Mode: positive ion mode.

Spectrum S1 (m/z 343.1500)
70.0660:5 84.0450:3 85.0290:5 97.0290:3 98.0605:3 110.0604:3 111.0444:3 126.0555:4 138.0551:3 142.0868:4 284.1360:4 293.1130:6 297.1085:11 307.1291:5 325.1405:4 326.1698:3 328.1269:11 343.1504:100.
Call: Ion C15H23N2O7+, likely [M+H]+ of C15H22N2O7; structure open. Confidence 0.82. It comes off at 1.7 min.
Peak formulas, by exact mass: 343.1504: precursor; 328.1269: C14H20N2O7+•; 325.1405: C15H21N2O6+; 307.1291: C15H19N2O5+; 297.1085: C13H17N2O6+; 142.0868: C7H12NO2+; 138.0551: C7H8NO2+; 126.0555: C6H8NO2+; 111.0444: C6H7O2+; 110.0604: C6H8NO+; 98.0605: C5H8NO+; 97.0290: C5H5O2+; 85.0290: C4H5O2+; 84.0450: C4H6NO+; 70.0660: C4H8N+

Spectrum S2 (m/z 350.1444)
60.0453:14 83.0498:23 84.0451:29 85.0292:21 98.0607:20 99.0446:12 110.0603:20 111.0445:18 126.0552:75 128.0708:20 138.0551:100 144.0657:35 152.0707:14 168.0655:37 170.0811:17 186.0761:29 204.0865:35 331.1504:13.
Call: The ion is C14H24NO9+. Confidence 1.00. It comes off at 1.7 min.
Peak formulas, by exact mass: 204.0865: C8H14NO5+; 186.0761: C8H12NO4+; 170.0811: C8H12NO3+; 168.0655: C8H10NO3+; 152.0707: C8H10NO2+; 144.0657: C6H10NO3+; 138.0551: C7H8NO2+; 128.0708: C6H10NO2+; 126.0552: C6H8NO2+; 111.0445: C6H7O2+; 110.0603: C6H8NO+; 99.0446: C5H7O2+; 98.0607: C5H8NO+; 85.0292: C4H5O2+; 84.0451: C4H6NO+; 83.0498: C5H7O+; 60.0453: C2H6NO+

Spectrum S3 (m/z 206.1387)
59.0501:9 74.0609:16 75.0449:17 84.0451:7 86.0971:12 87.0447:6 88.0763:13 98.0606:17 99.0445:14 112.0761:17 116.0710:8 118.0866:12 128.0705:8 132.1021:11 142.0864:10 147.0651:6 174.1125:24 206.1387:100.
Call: The ion is C9H20NO4+. Confidence 1.00. It comes off at 1.5 min.
Peak formulas, by exact mass: 206.1387: precursor; 174.1125: C8H16NO3+; 147.0651: C6H11O4+; 142.0864: C7H12NO2+; 132.1021: C6H14NO2+; 128.0705: C6H10NO2+; 118.0866: C5H12NO2+; 116.0710: C5H10NO2+; 112.0761: C6H10NO+; 99.0445: C5H7O2+; 98.0606: C5H8NO+; 88.0763: C4H10NO+; 87.0447: C4H7O2+; 86.0971: C5H12N+; 84.0451: C4H6NO+; 75.0449: C3H7O2+; 74.0609: C3H8NO+; 59.0501: C3H7O+

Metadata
Listed for the study as a whole: Synechococcus, environmental samples
Acquired on: Q Exactive
Sample metadata: material: marine DOM; method: Neg mode, MS1
Title: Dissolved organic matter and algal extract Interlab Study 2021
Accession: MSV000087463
